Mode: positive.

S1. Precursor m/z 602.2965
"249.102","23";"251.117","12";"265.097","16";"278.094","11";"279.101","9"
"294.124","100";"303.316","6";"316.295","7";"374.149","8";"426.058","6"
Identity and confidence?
Not annotated. Retention 318 s.

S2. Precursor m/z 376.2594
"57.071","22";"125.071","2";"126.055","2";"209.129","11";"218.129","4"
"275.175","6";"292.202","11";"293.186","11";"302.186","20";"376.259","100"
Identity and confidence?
Ion formula C21H34N3O3+; adduct and structure open. Estimated probability 0.97. Retention 539 s.
Assigned peaks: 376.259 = C21H34N3O3+ precursor | 302.186 = C17H24N3O2+ (loss of C4H10O) | 293.186 = C16H25N2O3+ (loss of C5H9N) | 292.202 = C16H26N3O2+ (loss of C5H8O) | 275.175 = C16H23N2O2+ | 218.129 = C12H16N3O+ | 209.129 = C11H17N2O2+ | 126.055 = C6H8NO2+ | 125.071 = C6H9N2O+ | 57.071 = C4H9+

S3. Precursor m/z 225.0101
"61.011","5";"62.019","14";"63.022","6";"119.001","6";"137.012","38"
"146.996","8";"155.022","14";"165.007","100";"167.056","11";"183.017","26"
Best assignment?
Best ion formula, uncertain: C7H10KN2O2S+. Estimated probability 0.85. Retention 47 s.
Assigned peaks: 165.007 = C5H6KN2O2+ (loss of C2H4S) | 155.022 = C4H8KN2O2+ (loss of C3H2S) | 146.996 = C5H4KN2O+ (loss of C2H6OS) | 137.012 = C4H6KN2O+ (loss of C3H4OS) | 119.001 = C4H4KN2+ | 61.011 = C2H5S+

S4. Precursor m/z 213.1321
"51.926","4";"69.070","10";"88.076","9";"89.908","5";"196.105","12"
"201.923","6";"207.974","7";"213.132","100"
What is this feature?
Ion formula C7H18N4NaO2+; adduct and structure open. This ion alone may not settle the call. Estimated probability 0.94. Retention 34 s.
Assigned peaks: 213.132 = C7H18N4NaO2+ precursor | 196.105 = C7H15N3NaO2+ (loss of NH3) | 88.076 = C4H10NO+ | 69.070 = C5H9+

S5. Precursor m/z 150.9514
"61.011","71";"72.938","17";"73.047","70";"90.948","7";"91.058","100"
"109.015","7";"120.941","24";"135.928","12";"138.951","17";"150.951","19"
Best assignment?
Not annotated. Retention 47 s.

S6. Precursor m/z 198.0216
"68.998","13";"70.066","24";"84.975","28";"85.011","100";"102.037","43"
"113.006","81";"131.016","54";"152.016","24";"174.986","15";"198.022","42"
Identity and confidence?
Best ion formula, uncertain: C8H8NO3S+. Estimated probability 0.76. Retention 177 s.
Assigned peaks: 198.022 = C8H8NO3S+ precursor | 152.016 = C7H6NOS+ (loss of CH2O2) | 131.016 = C5H7O2S+ (loss of C3HNO) | 113.006 = C5H5OS+ (loss of C3H3NO2) | 85.011 = C4H5S+ | 84.975 = C3HOS+ | 68.998 = C3HO2+

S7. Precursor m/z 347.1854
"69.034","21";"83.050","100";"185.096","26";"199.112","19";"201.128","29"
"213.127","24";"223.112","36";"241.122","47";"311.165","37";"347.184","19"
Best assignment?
Ion formula C20H27O5+; adduct and structure open. Estimated probability 1.00. Retention 122 s.
Assigned peaks: 347.184 = C20H27O5+ precursor | 311.165 = C20H23O3+ (loss of 2 H2O) | 241.122 = C16H17O2+ | 213.127 = C15H17O+ | 201.128 = C14H17O+ | 199.112 = C14H15O+ | 185.096 = C13H13O+ | 83.050 = C5H7O+ | 69.034 = C4H5O+

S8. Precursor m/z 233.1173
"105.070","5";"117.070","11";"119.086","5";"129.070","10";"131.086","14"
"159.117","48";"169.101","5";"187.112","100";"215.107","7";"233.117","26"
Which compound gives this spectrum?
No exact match. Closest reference: Arglabin, C=C1C(=O)OC2C1CCC1(C)OC13CC=C(C)C23 ([M+H]+ 247.1329), shifted by -14.0157 (-CH2). Formula C14H16O3, [M+H]+. Most simply one CH2 fewer (demethylated form or lower homolog), position undetermined. The scaffold is a hypothesis. Retention 388 s.
Assigned peaks: 233.117 = C14H17O3+ precursor | 215.107 = C14H15O2+ (loss of H2O) | 187.112 = C13H15O+ (loss of CH2O2) | 169.101 = C13H13+ (loss of CH2O2 + H2O) | 159.117 = C12H15+ (loss of C2H2O3) | 131.086 = C10H11+ | 129.070 = C10H9+ | 119.086 = C9H11+ | 117.070 = C9H9+ | 105.070 = C8H9+

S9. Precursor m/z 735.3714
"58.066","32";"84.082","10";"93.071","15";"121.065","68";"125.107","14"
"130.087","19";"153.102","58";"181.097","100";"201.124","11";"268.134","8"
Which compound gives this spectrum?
Ion formula C38H51N6O9+; adduct and structure open. Class: Peptidomimetics. Estimated probability 0.97. Retention 556 s.
Assigned peaks: 268.134 = C17H18NO2+ | 201.124 = C9H17N2O3+ | 181.097 = C9H13N2O2+ | 153.102 = C8H13N2O+ | 130.087 = C6H12NO2+ | 125.107 = C7H13N2+ | 121.065 = C8H9O+ | 93.071 = C7H9+ | 84.082 = C5H10N+ | 58.066 = C3H8N+

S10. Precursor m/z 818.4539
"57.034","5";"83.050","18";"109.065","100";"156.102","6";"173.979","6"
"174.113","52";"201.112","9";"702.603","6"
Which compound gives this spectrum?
Likely formula C40H67NO16 ([M+H]+, ion C40H68NO16+). Class: Carboxylic acids and derivatives. Estimated probability 0.97. Retention 345 s.
Assigned peaks: 201.112 = C10H17O4+ | 174.113 = C8H16NO3+ | 156.102 = C8H14NO2+ | 109.065 = C7H9O+ | 83.050 = C5H7O+ | 57.034 = C3H5O+

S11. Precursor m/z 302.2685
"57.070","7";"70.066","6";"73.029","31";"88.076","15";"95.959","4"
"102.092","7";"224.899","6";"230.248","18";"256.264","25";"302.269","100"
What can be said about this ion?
Likely formula C17H35NO3 ([M+H]+, ion C17H36NO3+). Estimated probability 0.75. Retention 439 s.
Assigned peaks: 302.269 = C17H36NO3+ precursor | 256.264 = C16H34NO+ (loss of CH2O2) | 230.248 = C14H32NO+ (loss of C3H4O2) | 102.092 = C5H12NO+ | 88.076 = C4H10NO+ | 73.029 = C3H5O2+ | 70.066 = C4H8N+ | 57.070 = C4H9+

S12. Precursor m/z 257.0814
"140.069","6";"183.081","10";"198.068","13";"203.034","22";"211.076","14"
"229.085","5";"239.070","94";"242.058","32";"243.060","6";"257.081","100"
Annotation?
Ion formula C15H13O4+; adduct and structure open. Estimated probability 1.00. Retention 549 s.
Assigned peaks: 257.081 = C15H13O4+ precursor | 242.058 = C14H10O4+• | 239.070 = C15H11O3+ (loss of H2O) | 211.076 = C14H11O2+ (loss of CH2O2) | 203.034 = C11H7O4+ (loss of C4H6) | 198.068 = C13H10O2+• | 183.081 = C13H11O+ (loss of C2H2O3)

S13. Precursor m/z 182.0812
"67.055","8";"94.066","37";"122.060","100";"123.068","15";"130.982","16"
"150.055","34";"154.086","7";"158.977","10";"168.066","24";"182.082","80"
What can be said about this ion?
Ion formula C9H12NO3+; adduct and structure open. Estimated probability 0.99. Retention 293 s.
Assigned peaks: 182.082 = C9H12NO3+ precursor | 168.066 = C8H10NO3+ (loss of CH2) | 154.086 = C8H12NO2+ (loss of CO) | 150.055 = C8H8NO2+ (loss of CH4O) | 123.068 = C7H9NO+• | 122.060 = C7H8NO+ (loss of C2H4O2) | 94.066 = C6H8N+ (loss of C3H4O3) | 67.055 = C5H7+

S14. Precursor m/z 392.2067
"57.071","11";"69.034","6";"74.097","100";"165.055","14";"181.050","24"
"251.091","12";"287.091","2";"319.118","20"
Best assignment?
Level 4: C21H30NO6+. Retention 412 s.
Assigned peaks: 319.118 = C17H19O6+ (loss of C4H11N) | 251.091 = C13H15O5+ | 181.050 = C9H9O4+ | 165.055 = C9H9O3+ | 69.034 = C4H5O+ | 57.071 = C4H9+

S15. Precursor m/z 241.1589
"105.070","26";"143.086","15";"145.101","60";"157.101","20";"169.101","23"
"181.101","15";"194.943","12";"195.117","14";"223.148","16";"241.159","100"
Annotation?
Ion formula C17H21O+; adduct and structure open. Estimated probability 1.00. Retention 240 s.
Assigned peaks: 241.159 = C17H21O+ precursor | 223.148 = C17H19+ (loss of H2O) | 195.117 = C15H15+ (loss of C2H6O) | 181.101 = C14H13+ (loss of C3H8O) | 169.101 = C13H13+ (loss of C4H8O) | 157.101 = C12H13+ (loss of C5H8O) | 145.101 = C11H13+ (loss of C6H8O) | 143.086 = C11H11+ (loss of C6H10O) | 105.070 = C8H9+

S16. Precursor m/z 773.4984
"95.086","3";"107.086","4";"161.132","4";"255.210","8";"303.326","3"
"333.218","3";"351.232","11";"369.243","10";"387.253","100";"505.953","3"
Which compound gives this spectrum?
Ion formula C48H69O8+; adduct and structure open. Estimated probability 0.98. Retention 477 s.
Assigned peaks: 387.253 = C24H35O4+ | 369.243 = C24H33O3+ | 351.232 = C24H31O2+ | 255.210 = C19H27+ | 161.132 = C12H17+ | 107.086 = C8H11+

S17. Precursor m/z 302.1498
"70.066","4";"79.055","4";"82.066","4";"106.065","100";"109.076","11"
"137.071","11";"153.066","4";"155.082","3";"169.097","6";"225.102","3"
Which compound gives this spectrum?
Best ion formula, uncertain: C16H20N3O3+. Estimated probability 0.70. Retention 179 s.
Assigned peaks: 169.097 = C8H13N2O2+ | 137.071 = C7H9N2O+ | 109.076 = C6H9N2+ | 106.065 = C7H8N+

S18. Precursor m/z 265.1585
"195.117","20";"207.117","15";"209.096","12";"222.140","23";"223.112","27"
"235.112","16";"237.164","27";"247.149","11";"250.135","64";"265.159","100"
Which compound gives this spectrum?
Ion formula C19H21O+; adduct and structure open. Estimated probability 1.00. Retention 123 s.
Assigned peaks: 265.159 = C19H21O+ precursor | 250.135 = C18H18O+• | 247.149 = C19H19+ (loss of H2O) | 237.164 = C18H21+ (loss of CO) | 235.112 = C17H15O+ (loss of C2H6) | 223.112 = C16H15O+ (loss of C3H6) | 222.140 = C17H18+• | 209.096 = C15H13O+ (loss of C4H8) | 207.117 = C16H15+ (loss of C3H6O) | 195.117 = C15H15+ (loss of C4H6O)

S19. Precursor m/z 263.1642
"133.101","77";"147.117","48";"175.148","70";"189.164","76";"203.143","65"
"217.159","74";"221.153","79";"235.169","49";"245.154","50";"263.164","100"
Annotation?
Ion formula C16H23O3+; adduct and structure open. Estimated probability 1.00. Retention 552 s.
Assigned peaks: 263.164 = C16H23O3+ precursor | 245.154 = C16H21O2+ (loss of H2O) | 235.169 = C15H23O2+ (loss of CO) | 221.153 = C14H21O2+ (loss of C2H2O) | 217.159 = C15H21O+ (loss of CH2O2) | 203.143 = C14H19O+ (loss of C2H4O2) | 189.164 = C14H21+ (loss of C2H2O3) | 175.148 = C13H19+ (loss of C3H4O3) | 147.117 = C11H15+ | 133.101 = C10H13+

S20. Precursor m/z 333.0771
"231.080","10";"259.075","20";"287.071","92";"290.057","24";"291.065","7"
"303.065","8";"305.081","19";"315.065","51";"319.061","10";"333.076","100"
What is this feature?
Ion formula C20H13O5+; adduct and structure open. Estimated probability 1.00. Retention 289 s.
Assigned peaks: 333.076 = C20H13O5+ precursor | 319.061 = C19H11O5+ (loss of CH2) | 315.065 = C20H11O4+ (loss of H2O) | 305.081 = C19H13O4+ (loss of CO) | 303.065 = C19H11O4+ (loss of CH2O) | 291.065 = C18H11O4+ (loss of C2H2O) | 290.057 = C18H10O4+• | 287.071 = C19H11O3+ (loss of CH2O2) | 259.075 = C18H11O2+ (loss of C2H2O3) | 231.080 = C17H11O+

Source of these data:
MS platform: Q Exactive HF
Study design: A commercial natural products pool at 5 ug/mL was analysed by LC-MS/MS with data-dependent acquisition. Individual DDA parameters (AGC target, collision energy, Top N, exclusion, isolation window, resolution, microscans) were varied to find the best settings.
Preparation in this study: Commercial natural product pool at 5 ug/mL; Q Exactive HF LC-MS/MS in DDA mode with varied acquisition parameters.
Sample metadata: dose: 5 ug/mL; material: commercial natural products pool; method: DDA, MS2 resolution 15K
Data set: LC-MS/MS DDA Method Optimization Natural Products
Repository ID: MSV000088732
